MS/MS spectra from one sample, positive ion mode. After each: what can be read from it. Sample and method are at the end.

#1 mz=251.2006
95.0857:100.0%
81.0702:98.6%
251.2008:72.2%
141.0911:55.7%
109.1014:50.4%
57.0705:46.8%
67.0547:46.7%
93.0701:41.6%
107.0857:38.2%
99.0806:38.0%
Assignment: Composition C16H27O2+; not identified further. tR 5.1 min.
Annotated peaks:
  251.2008 = C16H27O2+ precursor
  141.0911 = C8H13O2+
  109.1014 = C8H13+
  107.0857 = C8H11+
  99.0806 = C6H11O+
  95.0857 = C7H11+
  93.0701 = C7H9+
  81.0702 = C6H9+
  67.0547 = C5H7+
  57.0705 = C4H9+

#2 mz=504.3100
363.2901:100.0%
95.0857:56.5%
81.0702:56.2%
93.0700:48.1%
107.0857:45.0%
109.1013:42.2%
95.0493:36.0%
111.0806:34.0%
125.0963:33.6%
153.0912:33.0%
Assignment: Level 3: LPE 20:3 | C25H46NO7P | [M+H]+. tR 5.1 min.
Annotated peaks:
  363.2901 = C23H39O3+
  153.0912 = C9H13O2+
  111.0806 = C7H11O+
  109.1013 = C8H13+
  107.0857 = C8H11+
  95.0857 = C7H11+
  95.0493 = C6H7O+
  93.0700 = C7H9+
  81.0702 = C6H9+

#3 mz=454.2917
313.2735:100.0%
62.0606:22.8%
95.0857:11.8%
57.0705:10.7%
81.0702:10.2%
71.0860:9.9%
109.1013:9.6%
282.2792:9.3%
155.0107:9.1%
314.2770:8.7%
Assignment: lysophosphatidylethanolamine; LPE 16:0; C21H44NO7P; [M+H]+. The spectrum gives chain length, not branching or attachment site. tR 5.1 min.
Annotated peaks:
  313.2735 = C19H37O3+
  282.2792 = C18H36NO+
  155.0107 = C3H8O5P+
  109.1013 = C8H13+
  95.0857 = C7H11+
  81.0702 = C6H9+
  71.0860 = C5H11+
  62.0606 = C2H8NO+
  57.0705 = C4H9+

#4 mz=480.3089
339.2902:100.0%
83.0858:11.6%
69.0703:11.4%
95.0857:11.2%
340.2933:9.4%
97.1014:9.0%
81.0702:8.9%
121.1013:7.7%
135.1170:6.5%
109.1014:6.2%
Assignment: lysophosphatidylethanolamine; LPE 18:1; C23H46NO7P; [M+H]+. The chain is known only by its carbons and double bonds. tR 5.1 min.
Annotated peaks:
  339.2902 = C21H39O3+
  135.1170 = C10H15+
  109.1014 = C8H13+
  97.1014 = C7H13+
  95.0857 = C7H11+
  83.0858 = C6H11+
  81.0702 = C6H9+
  69.0703 = C5H9+

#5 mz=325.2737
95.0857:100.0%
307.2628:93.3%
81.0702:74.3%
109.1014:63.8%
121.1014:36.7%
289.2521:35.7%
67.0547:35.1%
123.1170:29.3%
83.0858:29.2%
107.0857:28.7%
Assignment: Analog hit: 8-hydroxy-8-(3-octyloxiran-2-yl)octanoic acid | CCCCCCCCC1OC1C(O)CCCCCCC(=O)O | [M+H-H2O]+ | delta +28.0313 | +C2H4. Ion formula C20H37O3+. Probably C2H4 more (chain two carbons longer, or two methyls); the site is not known. The formula is firmer than the structure. tR 5.2 min.
Annotated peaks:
  307.2628 = C20H35O2+
  289.2521 = C20H33O+
  123.1170 = C9H15+
  109.1014 = C8H13+
  107.0857 = C8H11+
  95.0857 = C7H11+
  83.0858 = C6H11+
  81.0702 = C6H9+
  67.0547 = C5H7+

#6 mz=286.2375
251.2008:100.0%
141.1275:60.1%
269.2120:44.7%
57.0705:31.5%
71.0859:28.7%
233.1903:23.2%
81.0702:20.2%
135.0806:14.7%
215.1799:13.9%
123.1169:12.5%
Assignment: Composition C16H32NO3+; not identified further. tR 5.2 min.
Annotated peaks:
  269.2120 = C16H29O3+
  251.2008 = C16H27O2+
  233.1903 = C16H25O+
  215.1799 = C16H23+
  141.1275 = C9H17O+
  135.0806 = C9H11O+
  123.1169 = C9H15+
  81.0702 = C6H9+
  71.0859 = C5H11+
  57.0705 = C4H9+

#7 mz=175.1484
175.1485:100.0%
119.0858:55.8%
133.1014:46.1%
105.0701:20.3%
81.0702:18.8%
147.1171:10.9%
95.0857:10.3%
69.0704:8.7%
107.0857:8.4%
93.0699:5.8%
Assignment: Composition C13H19+; not identified further. tR 5.2 min.
Ranked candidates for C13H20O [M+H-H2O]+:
  0.12 2,5,5-trimethyl-1,3,6,7-tetrahydronaphthalen-2-ol, CC1(O)CC=C2C(=CCCC2(C)C)C1
  0.03 CC1=CC2=CC(O)CC(C)(C)C2CC1 (in silico)
  0.85 other
Annotated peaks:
  175.1485 = C13H19+ precursor
  147.1171 = C11H15+
  119.0858 = C9H11+
  107.0857 = C8H11+
  105.0701 = C8H9+
  95.0857 = C7H11+
  93.0699 = C7H9+
  81.0702 = C6H9+
  69.0704 = C5H9+

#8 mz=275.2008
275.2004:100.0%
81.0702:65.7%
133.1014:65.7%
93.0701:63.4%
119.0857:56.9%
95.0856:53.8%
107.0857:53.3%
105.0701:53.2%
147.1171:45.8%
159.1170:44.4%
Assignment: Composition C18H27O2+; not identified further. Likely class: Fatty Acyls. tR 5.2 min.
Annotated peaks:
  275.2004 = C18H27O2+ precursor
  159.1170 = C12H15+
  147.1171 = C11H15+
  119.0857 = C9H11+
  107.0857 = C8H11+
  105.0701 = C8H9+
  95.0856 = C7H11+
  93.0701 = C7H9+
  81.0702 = C6H9+

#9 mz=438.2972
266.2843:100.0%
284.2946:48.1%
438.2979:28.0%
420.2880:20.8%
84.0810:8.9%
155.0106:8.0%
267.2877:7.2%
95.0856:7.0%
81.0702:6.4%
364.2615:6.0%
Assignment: [M+H]+ of C21H44NO6P. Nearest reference: LPE O-16:1; the fit is partial. Belongs to ether lysophosphatidylethanolamine. tR 5.2 min.
Annotated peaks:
  438.2979 = C21H45NO6P+ precursor
  420.2880 = C21H43NO5P+
  364.2615 = C18H39NO4P+
  284.2946 = C18H38NO+
  266.2843 = C18H36N+
  155.0106 = C3H8O5P+
  95.0856 = C7H11+
  84.0810 = C5H10N+
  81.0702 = C6H9+

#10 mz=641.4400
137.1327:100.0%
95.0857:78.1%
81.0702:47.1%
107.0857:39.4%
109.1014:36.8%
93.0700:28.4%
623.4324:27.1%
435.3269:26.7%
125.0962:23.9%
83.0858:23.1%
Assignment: Ion formula probably C39H61O7+. Another ion of the same compound would help confirm this. tR 5.2 min.
Annotated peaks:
  623.4324 = C39H59O6+
  435.3269 = C30H43O2+
  137.1327 = C10H17+
  109.1014 = C8H13+
  107.0857 = C8H11+
  95.0857 = C7H11+
  93.0700 = C7H9+
  83.0858 = C6H11+
  81.0702 = C6H9+

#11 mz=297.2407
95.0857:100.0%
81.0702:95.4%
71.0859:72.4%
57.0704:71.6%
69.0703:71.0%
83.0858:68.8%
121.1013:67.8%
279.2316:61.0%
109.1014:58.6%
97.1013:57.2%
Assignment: Composition C18H33O3+; not identified further. tR 5.2 min.
Annotated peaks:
  279.2316 = C18H31O2+
  109.1014 = C8H13+
  97.1013 = C7H13+
  95.0857 = C7H11+
  83.0858 = C6H11+
  81.0702 = C6H9+
  71.0859 = C5H11+
  69.0703 = C5H9+
  57.0704 = C4H9+

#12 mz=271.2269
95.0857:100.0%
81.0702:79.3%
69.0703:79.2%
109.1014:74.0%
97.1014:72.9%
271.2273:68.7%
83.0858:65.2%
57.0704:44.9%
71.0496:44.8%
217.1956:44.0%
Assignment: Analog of FA 18:2;O; mass difference -26.0157, -C2H2. Likely C16H30O3, observed as [M+H]+. Most simply C2H2 fewer, position undetermined. Treat the relationship as a lead only. tR 5.2 min.
Annotated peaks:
  271.2273 = C16H31O3+ precursor
  217.1956 = C16H25+
  109.1014 = C8H13+
  97.1014 = C7H13+
  95.0857 = C7H11+
  83.0858 = C6H11+
  81.0702 = C6H9+
  71.0496 = C4H7O+
  69.0703 = C5H9+
  57.0704 = C4H9+

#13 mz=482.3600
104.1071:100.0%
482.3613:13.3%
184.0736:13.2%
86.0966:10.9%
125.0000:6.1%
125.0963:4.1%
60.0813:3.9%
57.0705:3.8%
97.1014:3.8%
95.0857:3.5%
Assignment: LPC O-16:0, C24H52NO6P, [M+H]+ (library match). Branching and the place of the chain on the backbone are not determined. Belongs to ether lysophosphatidylcholine. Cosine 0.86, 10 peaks. tR 5.2 min.
Annotated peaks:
  482.3613 = C24H53NO6P+ precursor
  184.0736 = C5H15NO4P+
  125.0000 = C2H6O4P+
  104.1071 = C5H14NO+
  86.0966 = C5H12N+
  60.0813 = C3H10N+
  57.0705 = C4H9+

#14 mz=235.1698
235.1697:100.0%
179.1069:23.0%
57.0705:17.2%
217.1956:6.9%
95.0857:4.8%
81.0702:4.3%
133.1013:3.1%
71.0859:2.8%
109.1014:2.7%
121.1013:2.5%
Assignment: C15H23O2+; most likely C15H22O2 as [M+H]+. No structure assigned. tR 5.2 min.
Ranked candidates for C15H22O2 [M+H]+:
  0.19 3,5-Ditert-butyl-4-hydroxybenzaldehyde, CC(C)(C)c1cc(C=O)cc(C(C)(C)C)c1O
  0.13 3,5-Di-tert-butylsalicylaldehyde, CC(C)(C)c1cc(C=O)c(O)c(C(C)(C)C)c1
  0.04 3,5-Di-tert-butylbenzoic acid, CC(C)(C)c1cc(C(=O)O)cc(C(C)(C)C)c1
  0.64 other
Annotated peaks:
  235.1697 = C15H23O2+ precursor
  179.1069 = C11H15O2+
  109.1014 = C8H13+
  95.0857 = C7H11+
  81.0702 = C6H9+
  71.0859 = C5H11+
  57.0705 = C4H9+

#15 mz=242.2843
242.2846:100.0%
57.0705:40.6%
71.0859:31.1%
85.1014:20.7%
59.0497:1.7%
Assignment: Composition C16H36N+; not identified further. Likely class: Organonitrogen compounds. tR 5.2 min.
Annotated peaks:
  242.2846 = C16H36N+ precursor
  85.1014 = C6H13+
  71.0859 = C5H11+
  57.0705 = C4H9+

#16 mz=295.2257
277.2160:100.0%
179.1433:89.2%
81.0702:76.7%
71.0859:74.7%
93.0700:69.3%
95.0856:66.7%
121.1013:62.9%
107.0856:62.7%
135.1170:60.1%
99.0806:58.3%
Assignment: Composition C18H31O3+; not identified further. Likely class: Fatty Acyls. tR 5.2 min.
Annotated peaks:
  277.2160 = C18H29O2+
  179.1433 = C12H19O+
  135.1170 = C10H15+
  107.0856 = C8H11+
  99.0806 = C6H11O+
  95.0856 = C7H11+
  93.0700 = C7H9+
  81.0702 = C6H9+
  71.0859 = C5H11+

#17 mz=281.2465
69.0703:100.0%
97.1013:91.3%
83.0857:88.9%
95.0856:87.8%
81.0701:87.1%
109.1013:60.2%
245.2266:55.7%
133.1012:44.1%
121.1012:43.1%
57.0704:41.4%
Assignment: Composition C18H33O2+; not identified further. Likely class: Fatty Acyls. tR 5.3 min.
Annotated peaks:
  245.2266 = C18H29+
  109.1013 = C8H13+
  97.1013 = C7H13+
  95.0856 = C7H11+
  83.0857 = C6H11+
  81.0701 = C6H9+
  69.0703 = C5H9+
  57.0704 = C4H9+

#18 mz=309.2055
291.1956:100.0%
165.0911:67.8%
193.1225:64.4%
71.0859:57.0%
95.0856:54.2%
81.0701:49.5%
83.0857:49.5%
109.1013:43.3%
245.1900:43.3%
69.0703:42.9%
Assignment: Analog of FA 18:3;O; mass difference +13.9793, +O -H2. That gives C18H28O4 ([M+H]+). Most simply CH2 oxidized to a carbonyl, position undetermined. Treat the relationship as a lead only. tR 5.3 min.
Annotated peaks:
  291.1956 = C18H27O3+
  193.1225 = C12H17O2+
  165.0911 = C10H13O2+
  109.1013 = C8H13+
  95.0856 = C7H11+
  83.0857 = C6H11+
  81.0701 = C6H9+
  71.0859 = C5H11+
  69.0703 = C5H9+

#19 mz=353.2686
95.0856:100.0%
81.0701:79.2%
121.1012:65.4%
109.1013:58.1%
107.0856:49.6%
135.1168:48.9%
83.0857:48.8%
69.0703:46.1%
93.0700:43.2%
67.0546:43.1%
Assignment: Composition C21H37O4+; not identified further. tR 5.3 min.
Annotated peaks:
  135.1168 = C10H15+
  109.1013 = C8H13+
  107.0856 = C8H11+
  95.0856 = C7H11+
  93.0700 = C7H9+
  83.0857 = C6H11+
  81.0701 = C6H9+
  69.0703 = C5H9+
  67.0546 = C5H7+

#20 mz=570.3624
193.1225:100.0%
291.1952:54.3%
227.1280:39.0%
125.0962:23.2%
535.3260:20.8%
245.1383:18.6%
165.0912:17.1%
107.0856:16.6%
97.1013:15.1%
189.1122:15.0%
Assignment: Composition C28H53NNaO9+; not identified further. Another ion of the same compound would help confirm this. tR 5.3 min.
Annotated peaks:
  291.1952 = C18H27O3+
  245.1383 = C12H21O5+
  227.1280 = C12H19O4+
  193.1225 = C12H17O2+
  189.1122 = C9H17O4+
  165.0912 = C10H13O2+
  107.0856 = C8H11+
  97.1013 = C7H13+

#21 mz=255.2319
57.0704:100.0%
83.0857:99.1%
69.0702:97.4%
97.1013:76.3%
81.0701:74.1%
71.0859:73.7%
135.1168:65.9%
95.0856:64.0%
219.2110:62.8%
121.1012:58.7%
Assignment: Composition C16H31O2+; not identified further. Likely class: Fatty Acyls. May be an in-source fragment. tR 5.3 min.
Annotated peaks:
  219.2110 = C16H27+
  135.1168 = C10H15+
  97.1013 = C7H13+
  95.0856 = C7H11+
  83.0857 = C6H11+
  81.0701 = C6H9+
  71.0859 = C5H11+
  69.0702 = C5H9+
  57.0704 = C4H9+

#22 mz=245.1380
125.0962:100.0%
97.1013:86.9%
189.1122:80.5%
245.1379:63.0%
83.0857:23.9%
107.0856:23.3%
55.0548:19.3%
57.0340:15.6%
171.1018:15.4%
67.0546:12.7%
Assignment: Composition C12H21O5+; not identified further. May be an in-source fragment. Possibly an in-source product of scan 20. tR 5.3 min.
Annotated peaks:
  245.1379 = C12H21O5+ precursor
  189.1122 = C9H17O4+
  171.1018 = C9H15O3+
  107.0856 = C8H11+
  97.1013 = C7H13+
  83.0857 = C6H11+
  67.0546 = C5H7+
  57.0340 = C3H5O+
  55.0548 = C4H7+

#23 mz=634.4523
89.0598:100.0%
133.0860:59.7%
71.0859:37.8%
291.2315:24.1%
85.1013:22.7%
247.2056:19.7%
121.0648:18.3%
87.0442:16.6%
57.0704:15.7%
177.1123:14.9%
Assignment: [M+NH4]+ of Nonoxynol-9 (C33H60O10); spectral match. CCCCCCCCCc1ccc(OCCOCCOCCOCCOCCOCCOCCOCCOCCO)cc1. Class: Benzenoids > Phenol ethers. tR 5.4 min.
Annotated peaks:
  291.2315 = C19H31O2+
  247.2056 = C17H27O+
  177.1123 = C8H17O4+
  121.0648 = C8H9O+
  89.0598 = C4H9O2+
  87.0442 = C4H7O2+
  85.1013 = C6H13+
  71.0859 = C5H11+
  57.0704 = C4H9+

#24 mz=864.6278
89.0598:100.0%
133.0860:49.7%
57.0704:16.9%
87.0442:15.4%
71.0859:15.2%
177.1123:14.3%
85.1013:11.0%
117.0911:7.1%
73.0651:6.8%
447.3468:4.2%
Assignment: C42H90NO16+; most likely C42H86O16 as [M+NH4]+. No structure assigned. Likely class: Organooxygen compounds. tR 5.4 min.
Ranked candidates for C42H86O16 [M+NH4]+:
  0.30 CCCCCCCCCCCCOCCOCCOCCOCCOCCOCCOCCOCCOCCOCCOCCOCCOCCOCCOCCO
  0.70 other
Annotated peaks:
  447.3468 = C28H47O4+
  177.1123 = C8H17O4+
  117.0911 = C6H13O2+
  89.0598 = C4H9O2+
  87.0442 = C4H7O2+
  85.1013 = C6H13+
  73.0651 = C4H9O+
  71.0859 = C5H11+
  57.0704 = C4H9+

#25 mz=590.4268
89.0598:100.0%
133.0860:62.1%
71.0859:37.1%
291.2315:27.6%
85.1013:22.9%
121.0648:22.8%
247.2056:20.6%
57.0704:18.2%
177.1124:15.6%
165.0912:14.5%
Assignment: Level 3: related to the [M+NH4]+ ion of Nonoxynol-9, CCCCCCCCCc1ccc(OCCOCCOCCOCCOCCOCCOCCOCCOCCO)cc1, with -C2H4O (-44.0262 Da). Formula C31H56O9, [M+NH4]+. tR 5.4 min.
Annotated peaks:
  291.2315 = C19H31O2+
  247.2056 = C17H27O+
  165.0912 = C10H13O2+
  121.0648 = C8H9O+
  85.1013 = C6H13+
  71.0859 = C5H11+
  57.0704 = C4H9+

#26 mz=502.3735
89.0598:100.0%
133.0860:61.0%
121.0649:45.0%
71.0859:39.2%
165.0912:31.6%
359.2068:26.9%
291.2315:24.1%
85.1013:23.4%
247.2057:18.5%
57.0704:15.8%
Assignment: Composition C27H52NO7+; not identified further. Likely class: Benzene and substituted derivatives. tR 5.4 min.
Annotated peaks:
  359.2068 = C18H31O7+
  247.2057 = C17H27O+
  165.0912 = C10H13O2+
  121.0649 = C8H9O+
  85.1013 = C6H13+
  71.0859 = C5H11+
  57.0704 = C4H9+

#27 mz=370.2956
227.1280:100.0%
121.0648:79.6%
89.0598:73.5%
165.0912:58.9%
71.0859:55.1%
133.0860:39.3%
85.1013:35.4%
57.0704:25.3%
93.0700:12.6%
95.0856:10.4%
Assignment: C21H40NO4+; most likely C21H36O4 as [M+NH4]+. No structure assigned. Likely class: Phenol ethers. tR 5.4 min.
Ranked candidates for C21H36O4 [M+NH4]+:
  0.30 CCCCCCC(C)(C)c1ccc(OCCOCCOCCO)cc1
  0.70 other
Annotated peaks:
  227.1280 = C12H19O4+
  165.0912 = C10H13O2+
  121.0648 = C8H9O+
  95.0856 = C7H11+
  93.0700 = C7H9+
  85.1013 = C6H13+
  71.0859 = C5H11+
  57.0704 = C4H9+

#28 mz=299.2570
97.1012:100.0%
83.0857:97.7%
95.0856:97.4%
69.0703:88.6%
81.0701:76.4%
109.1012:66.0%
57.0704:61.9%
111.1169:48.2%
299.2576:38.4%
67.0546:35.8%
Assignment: Composition C18H35O3+; not identified further. tR 5.4 min.
Annotated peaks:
  299.2576 = C18H35O3+ precursor
  111.1169 = C8H15+
  109.1012 = C8H13+
  97.1012 = C7H13+
  95.0856 = C7H11+
  83.0857 = C6H11+
  81.0701 = C6H9+
  69.0703 = C5H9+
  67.0546 = C5H7+
  57.0704 = C4H9+

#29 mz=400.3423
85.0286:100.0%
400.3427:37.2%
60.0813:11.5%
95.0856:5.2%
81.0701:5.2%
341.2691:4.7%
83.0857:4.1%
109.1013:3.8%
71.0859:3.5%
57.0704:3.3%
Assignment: Lipid: CAR 16:0 (C23H45NO4, [M+H]+). tR 5.4 min.
Annotated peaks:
  400.3427 = C23H46NO4+ precursor
  341.2691 = C20H37O4+
  95.0856 = C7H11+
  85.0286 = C4H5O2+
  83.0857 = C6H11+
  81.0701 = C6H9+
  60.0813 = C3H10N+

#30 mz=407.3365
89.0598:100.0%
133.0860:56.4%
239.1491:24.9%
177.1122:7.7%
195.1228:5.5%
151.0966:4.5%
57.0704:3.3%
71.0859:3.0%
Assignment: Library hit: Laureth-5; C22H46O6; [M+H]+; CCCCCCCCCCCCOCCOCCOCCOCCOCCO. The spectrum does not place double bonds or branches. Class: Organic oxygen compounds > Organooxygen compounds. tR 5.5 min.
Annotated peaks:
  239.1491 = C10H23O6+
  195.1228 = C8H19O5+
  151.0966 = C6H15O4+
  71.0859 = C5H11+
  57.0704 = C4H9+

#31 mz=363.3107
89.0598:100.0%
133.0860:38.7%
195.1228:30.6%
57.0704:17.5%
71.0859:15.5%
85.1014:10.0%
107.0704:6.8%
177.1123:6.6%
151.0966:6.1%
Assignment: C20H42O5, seen as [M+H]+. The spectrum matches 3,6,9,12-Tetraoxatetracosan-1-ol, CCCCCCCCCCCCOCCOCCOCCOCCO (MSI level 2). Branching and double-bond position are not determined by this spectrum. tR 5.5 min.
Annotated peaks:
  195.1228 = C8H19O5+
  151.0966 = C6H15O4+
  107.0704 = C4H11O3+
  85.1014 = C6H13+
  71.0859 = C5H11+
  57.0704 = C4H9+

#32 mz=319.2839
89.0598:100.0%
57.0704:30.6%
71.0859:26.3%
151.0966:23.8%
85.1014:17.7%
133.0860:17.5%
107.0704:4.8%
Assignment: [M+H]+ of Triethylene Glycol Monododecyl Ether (C18H38O4); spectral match. CCCCCCCCCCCCOCCOCCOCCO Branching and double-bond position are not determined by this spectrum. tR 5.5 min.
Annotated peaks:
  151.0966 = C6H15O4+
  107.0704 = C4H11O3+
  85.1014 = C6H13+
  71.0859 = C5H11+
  57.0704 = C4H9+

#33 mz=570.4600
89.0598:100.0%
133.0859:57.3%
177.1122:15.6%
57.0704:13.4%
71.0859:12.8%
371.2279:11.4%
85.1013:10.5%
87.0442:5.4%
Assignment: C29H64NO9+; most likely C29H60O9 as [M+NH4]+. No structure assigned. Likely class: Organooxygen compounds. tR 5.5 min.
Ranked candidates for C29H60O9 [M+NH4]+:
  0.26 CCCCCCCCCCCC(C)OCCOCCOCCOCCOCCOCCOCCOCCO
  0.14 CCCCCCCCCCCCCOCCOCCOCCOCCOCCOCCOCCOCCO
  0.04 CCCCCCCCCCC(CC)OCCOCCOCCOCCOCCOCCOCCOCCO (in silico)
  0.03 CCCCCCC(CCCCCC)OCCOCCOCCOCCOCCOCCOCCOCCO (in silico)
  0.53 other
Annotated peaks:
  371.2279 = C16H35O9+
  177.1122 = C8H17O4+
  89.0598 = C4H9O2+
  87.0442 = C4H7O2+
  85.1013 = C6H13+
  71.0859 = C5H11+
  57.0704 = C4H9+

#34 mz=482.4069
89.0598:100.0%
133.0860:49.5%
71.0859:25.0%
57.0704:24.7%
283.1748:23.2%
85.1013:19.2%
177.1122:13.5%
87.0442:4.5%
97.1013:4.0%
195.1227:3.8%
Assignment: C25H56NO7+; most likely C25H52O7 as [M+NH4]+. No structure assigned. Likely class: Organooxygen compounds. tR 5.5 min.
Ranked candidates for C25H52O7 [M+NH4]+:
  0.30 CCCCCCCCCCCCCOCCOCCOCCOCCOCCOCCO
  0.11 CC(C)CCCCCCCCCCOCCOCCOCCOCCOCCOCCO
  0.59 other
Annotated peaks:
  283.1748 = C12H27O7+
  97.1013 = C7H13+
  87.0442 = C4H7O2+
  85.1013 = C6H13+
  71.0859 = C5H11+
  57.0704 = C4H9+

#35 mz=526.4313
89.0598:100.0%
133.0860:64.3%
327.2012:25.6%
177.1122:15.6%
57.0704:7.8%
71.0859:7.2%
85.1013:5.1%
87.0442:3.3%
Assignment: C27H60NO8+; most likely C27H56O8 as [M+NH4]+. No structure assigned. Likely class: Organooxygen compounds. tR 5.5 min.
Ranked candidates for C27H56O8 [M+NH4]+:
  0.19 CCCCCCCCCCCCCOCCOCCOCCOCCOCCOCCOCCO
  0.10 CCCCCCCCCCCC(C)OCCOCCOCCOCCOCCOCCOCCO (in silico)
  0.71 other
Annotated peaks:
  327.2012 = C14H31O8+
  85.1013 = C6H13+
  71.0859 = C5H11+
  57.0704 = C4H9+

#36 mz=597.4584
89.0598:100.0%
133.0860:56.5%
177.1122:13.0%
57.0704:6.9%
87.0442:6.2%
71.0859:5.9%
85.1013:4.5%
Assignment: Composition C31H65O10+; not identified further. Likely class: Organooxygen compounds. tR 5.5 min.
Annotated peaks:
  177.1122 = C8H17O4+
  89.0598 = C4H9O2+
  87.0442 = C4H7O2+
  85.1013 = C6H13+
  71.0859 = C5H11+
  57.0704 = C4H9+

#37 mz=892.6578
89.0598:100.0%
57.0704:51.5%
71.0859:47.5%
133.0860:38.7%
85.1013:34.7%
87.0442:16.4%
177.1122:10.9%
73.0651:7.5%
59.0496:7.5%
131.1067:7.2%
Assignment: C44H94NO16+; most likely C44H90O16 as [M+NH4]+. No structure assigned. Likely class: Organooxygen compounds. tR 5.6 min.
Ranked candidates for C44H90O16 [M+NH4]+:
  0.30 CCCCCCCCCCCCCCOCCOCCOCCOCCOCCOCCOCCOCCOCCOCCOCCOCCOCCOCCOCCO
  0.70 other
Annotated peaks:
  177.1122 = C8H17O4+
  131.1067 = C7H15O2+
  89.0598 = C4H9O2+
  87.0442 = C4H7O2+
  85.1013 = C6H13+
  73.0651 = C4H9O+
  71.0859 = C5H11+
  59.0496 = C3H7O+
  57.0704 = C4H9+

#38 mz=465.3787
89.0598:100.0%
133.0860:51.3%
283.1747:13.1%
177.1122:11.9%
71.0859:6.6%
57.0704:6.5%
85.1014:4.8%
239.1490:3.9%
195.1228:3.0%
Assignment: C25H53O7+; most likely C25H52O7 as [M+H]+. No structure assigned. Likely class: Organooxygen compounds. tR 5.6 min.
Ranked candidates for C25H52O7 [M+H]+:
  0.18 CCCCCCCCCCCCCOCCOCCOCCOCCOCCOCCO
  0.09 CCCCCCCCCCCC(C)OCCOCCOCCOCCOCCOCCO (in silico)
  0.73 other
Annotated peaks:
  283.1747 = C12H27O7+
  85.1014 = C6H13+
  71.0859 = C5H11+
  57.0704 = C4H9+

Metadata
Organism or sample type: Homo sapiens
Instrument: Q Exactive
Extract: ethanol-water (9:1)
Method: C18 positive ESI, Q Exactive
Material: oral cavity
Clinical group: healthy
Project: Amerindians UrbanizationGradient
Accession: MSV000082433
